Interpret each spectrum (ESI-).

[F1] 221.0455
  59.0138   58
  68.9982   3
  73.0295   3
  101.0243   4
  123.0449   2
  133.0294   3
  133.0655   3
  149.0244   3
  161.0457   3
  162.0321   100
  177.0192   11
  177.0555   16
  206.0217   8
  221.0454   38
Ion C11H9O5-, likely [M-H]- of C11H10O5; structure open. Collision energy 27.5.
Peak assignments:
  59.0138 = C2H3O2-
  162.0321 = C9H6O3-•
  177.0192 = C9H5O4-
  177.0555 = C10H9O3-
  221.0454 = C11H9O5- precursor
Ranked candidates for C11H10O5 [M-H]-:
  5-hydroxy-7-methoxy-2-methyl-1-benzouran-3-carboxylic acid, COc1cc(O)cc2c(C(=O)O)c(C)oc12 (0.05)
  6-hydroxy-5-methoxy-2-methyl-1-benzofuran-3-carboxylic acid, COc1cc2c(C(=O)O)c(C)oc2cc1O (0.04)
  5-hydroxy-6-methoxy-2-methyl-1-benzofuran-3-carboxylic acid, COc1cc2oc(C)c(C(=O)O)c2cc1O (0.04)
  none of these (0.87)

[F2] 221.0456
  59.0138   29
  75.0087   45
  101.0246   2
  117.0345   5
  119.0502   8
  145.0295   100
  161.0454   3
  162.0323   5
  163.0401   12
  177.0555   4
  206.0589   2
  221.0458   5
Composition C11H9O5-; not identified further. Likely class: Cinnamic acids and derivatives. Collision energy 27.5.
Peak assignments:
  59.0138 = C2H3O2-
  75.0087 = C2H3O3-
  117.0345 = C8H5O-
  119.0502 = C8H7O-
  145.0295 = C9H5O2-
  163.0401 = C9H7O3-
  221.0458 = C11H9O5- precursor

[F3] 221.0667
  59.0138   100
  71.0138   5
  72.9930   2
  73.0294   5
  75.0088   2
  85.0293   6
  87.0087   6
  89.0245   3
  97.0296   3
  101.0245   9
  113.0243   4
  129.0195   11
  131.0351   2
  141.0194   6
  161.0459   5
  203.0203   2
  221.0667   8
Level 3: related to the [M-H]- ion of Rhamnose, CC1OC(O)C(O)C(O)C1O, with +C2H2O2 (+58.0055 Da). (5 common, 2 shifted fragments) Likely C8H14O7, observed as [M-H]-. The scaffold is a hypothesis. Collision energy 27.5.
Peak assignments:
  59.0138 = C2H3O2-
  71.0138 = C3H3O2-
  73.0294 = C3H5O2-
  85.0293 = C4H5O2-
  89.0245 = C3H5O3-
  101.0245 = C4H5O3-
  113.0243 = C5H5O3-
  129.0195 = C5H5O4-
  131.0351 = C5H7O4-
  141.0194 = C6H5O4-
  161.0459 = C6H9O5-
  221.0667 = C8H13O7- precursor

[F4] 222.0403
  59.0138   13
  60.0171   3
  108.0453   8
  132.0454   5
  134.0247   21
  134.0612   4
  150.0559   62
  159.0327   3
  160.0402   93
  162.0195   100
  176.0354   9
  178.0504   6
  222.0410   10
Composition C10H8NO5-; not identified further. Collision energy 27.5.
Peak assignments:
  59.0138 = C2H3O2-
  108.0453 = C6H6NO-
  132.0454 = C8H6NO-
  134.0247 = C7H4NO2-
  134.0612 = C8H8NO-
  150.0559 = C8H8NO2-
  160.0402 = C9H6NO2-
  176.0354 = C9H6NO3-
  178.0504 = C9H8NO3-
  222.0410 = C10H8NO5- precursor

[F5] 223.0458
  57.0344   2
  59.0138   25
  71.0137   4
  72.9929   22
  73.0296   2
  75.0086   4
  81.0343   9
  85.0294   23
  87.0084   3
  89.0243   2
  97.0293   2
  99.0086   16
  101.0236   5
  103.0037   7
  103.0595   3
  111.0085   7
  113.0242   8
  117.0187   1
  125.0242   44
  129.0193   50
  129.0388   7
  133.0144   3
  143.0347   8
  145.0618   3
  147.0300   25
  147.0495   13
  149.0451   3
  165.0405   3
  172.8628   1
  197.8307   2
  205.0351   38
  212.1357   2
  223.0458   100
Ion C7H11O8-, likely [M-H]- of C7H12O8; structure open. Likely class: Organooxygen compounds. Collision energy 27.5.
Peak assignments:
  57.0344 = C3H5O-
  59.0138 = C2H3O2-
  71.0137 = C3H3O2-
  72.9929 = C2HO3-
  75.0086 = C2H3O3-
  81.0343 = C5H5O-
  85.0294 = C4H5O2-
  87.0084 = C3H3O3-
  89.0243 = C3H5O3-
  97.0293 = C5H5O2-
  99.0086 = C4H3O3-
  101.0236 = C4H5O3-
  103.0037 = C3H3O4-
  111.0085 = C5H3O3-
  113.0242 = C5H5O3-
  125.0242 = C6H5O3-
  129.0193 = C5H5O4-
  133.0144 = C4H5O5-
  143.0347 = C6H7O4-
  147.0300 = C5H7O5-
  149.0451 = C5H9O5-
  165.0405 = C5H9O6-
  205.0351 = C7H9O7-
  223.0458 = C7H11O8- precursor
Ranked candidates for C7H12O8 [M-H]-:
  2,3,5-trihydroxy-4-methoxyhexanedioic acid, COC(C(O)C(=O)O)C(O)C(O)C(=O)O (0.40)
  2,3,5,6-tetrahydroxyheptanedioic acid, O=C(O)C(O)C(O)CC(O)C(O)C(=O)O (0.05)
  2,3,4,5-tetrahydroxy-3-methylhexanedioic acid, CC(O)(C(O)C(=O)O)C(O)C(O)C(=O)O (0.04)
  2,3,4,5-tetrahydroxy-2-methylhexanedioic acid, CC(O)(C(=O)O)C(O)C(O)C(O)C(=O)O (0.03)
  none of these (0.48)

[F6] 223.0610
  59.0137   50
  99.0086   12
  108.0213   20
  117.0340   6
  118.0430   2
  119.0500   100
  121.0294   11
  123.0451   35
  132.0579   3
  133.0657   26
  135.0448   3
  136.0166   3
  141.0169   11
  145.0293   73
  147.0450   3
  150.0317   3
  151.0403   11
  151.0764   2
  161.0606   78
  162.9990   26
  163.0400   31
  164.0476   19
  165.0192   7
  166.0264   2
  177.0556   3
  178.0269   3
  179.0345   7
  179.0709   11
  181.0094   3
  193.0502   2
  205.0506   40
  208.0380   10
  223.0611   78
Composition C11H11O5-; not identified further. Collision energy 27.5.
Peak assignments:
  59.0137 = C2H3O2-
  99.0086 = C4H3O3-
  108.0213 = C6H4O2-•
  117.0340 = C8H5O-
  119.0500 = C8H7O-
  121.0294 = C7H5O2-
  123.0451 = C7H7O2-
  133.0657 = C9H9O-
  145.0293 = C9H5O2-
  151.0403 = C8H7O3-
  161.0606 = C10H9O2-
  163.0400 = C9H7O3-
  164.0476 = C9H8O3-•
  165.0192 = C8H5O4-
  179.0345 = C9H7O4-
  179.0709 = C10H11O3-
  205.0506 = C11H9O4-
  208.0380 = C10H8O5-•
  223.0611 = C11H11O5- precursor

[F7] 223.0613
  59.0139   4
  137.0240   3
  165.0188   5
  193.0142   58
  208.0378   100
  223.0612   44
Ion C11H11O5-, likely [M-H]- of C11H12O5; structure open. Collision energy 27.5.
Peak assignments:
  165.0188 = C8H5O4-
  193.0142 = C9H5O5-
  208.0378 = C10H8O5-•
  223.0612 = C11H11O5- precursor

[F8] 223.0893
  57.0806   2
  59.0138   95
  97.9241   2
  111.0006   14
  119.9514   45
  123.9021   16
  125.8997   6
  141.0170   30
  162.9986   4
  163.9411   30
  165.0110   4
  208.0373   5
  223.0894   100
No confident match or formula. Collision energy 27.5.

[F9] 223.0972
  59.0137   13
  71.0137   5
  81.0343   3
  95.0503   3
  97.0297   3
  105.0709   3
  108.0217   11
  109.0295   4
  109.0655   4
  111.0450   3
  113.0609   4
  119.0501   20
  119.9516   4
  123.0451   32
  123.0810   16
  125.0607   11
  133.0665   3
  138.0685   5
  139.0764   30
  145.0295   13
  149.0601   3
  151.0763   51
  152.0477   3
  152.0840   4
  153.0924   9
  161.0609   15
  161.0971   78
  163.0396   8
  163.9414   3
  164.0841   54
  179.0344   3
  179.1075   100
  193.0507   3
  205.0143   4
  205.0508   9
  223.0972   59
Ion C12H15O4-, likely [M-H]- of C12H16O4; structure open. Collision energy 27.5.
Peak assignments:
  59.0137 = C2H3O2-
  71.0137 = C3H3O2-
  108.0217 = C6H4O2-•
  113.0609 = C6H9O2-
  119.0501 = C8H7O-
  123.0451 = C7H7O2-
  123.0810 = C8H11O-
  125.0607 = C7H9O2-
  139.0764 = C8H11O2-
  145.0295 = C9H5O2-
  151.0763 = C9H11O2-
  153.0924 = C9H13O2-
  161.0609 = C10H9O2-
  161.0971 = C11H13O-
  163.0396 = C9H7O3-
  164.0841 = C10H12O2-•
  179.1075 = C11H15O2-
  223.0972 = C12H15O4- precursor

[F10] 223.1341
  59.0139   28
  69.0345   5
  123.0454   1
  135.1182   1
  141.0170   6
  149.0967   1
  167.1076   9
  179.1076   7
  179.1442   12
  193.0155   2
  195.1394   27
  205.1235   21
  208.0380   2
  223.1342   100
Composition C13H19O3-; not identified further. Collision energy 27.5.
Peak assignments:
  59.0139 = C2H3O2-
  69.0345 = C4H5O-
  123.0454 = C7H7O2-
  135.1182 = C10H15-
  149.0967 = C10H13O-
  167.1076 = C10H15O2-
  179.1076 = C11H15O2-
  179.1442 = C12H19O-
  195.1394 = C12H19O2-
  205.1235 = C13H17O2-
  223.1342 = C13H19O3- precursor

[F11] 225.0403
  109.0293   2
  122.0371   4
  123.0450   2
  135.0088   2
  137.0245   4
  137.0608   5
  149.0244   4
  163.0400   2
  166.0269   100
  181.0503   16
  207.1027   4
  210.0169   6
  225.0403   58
Composition C10H9O6-; not identified further. Collision energy 27.5.
Peak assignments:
  137.0245 = C7H5O3-
  137.0608 = C8H9O2-
  149.0244 = C8H5O3-
  166.0269 = C8H6O4-•
  181.0503 = C9H9O4-
  225.0403 = C10H9O6- precursor

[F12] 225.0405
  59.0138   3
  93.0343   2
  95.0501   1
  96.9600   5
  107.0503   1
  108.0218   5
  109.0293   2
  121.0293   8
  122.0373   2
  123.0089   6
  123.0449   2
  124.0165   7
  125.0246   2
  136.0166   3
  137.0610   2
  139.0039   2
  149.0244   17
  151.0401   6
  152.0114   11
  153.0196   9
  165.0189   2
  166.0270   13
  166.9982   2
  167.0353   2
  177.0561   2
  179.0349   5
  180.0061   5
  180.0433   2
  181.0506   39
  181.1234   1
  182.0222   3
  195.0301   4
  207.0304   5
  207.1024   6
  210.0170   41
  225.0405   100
Composition C10H9O6-; not identified further. Collision energy 27.5.
Peak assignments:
  59.0138 = C2H3O2-
  93.0343 = C6H5O-
  108.0218 = C6H4O2-•
  109.0293 = C6H5O2-
  121.0293 = C7H5O2-
  123.0449 = C7H7O2-
  124.0165 = C6H4O3-•
  137.0610 = C8H9O2-
  149.0244 = C8H5O3-
  151.0401 = C8H7O3-
  152.0114 = C7H4O4-•
  153.0196 = C7H5O4-
  165.0189 = C8H5O4-
  166.0270 = C8H6O4-•
  167.0353 = C8H7O4-
  179.0349 = C9H7O4-
  181.0506 = C9H9O4-
  195.0301 = C9H7O5-
  207.0304 = C10H7O5-
  210.0170 = C9H6O6-•
  225.0405 = C10H9O6- precursor

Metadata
Species named by the depositors: Oryza sativa
Instrument: Q Exactive
Dataset: Reference metabolome of Oryza sativa, several tissues, redundant spectra removed
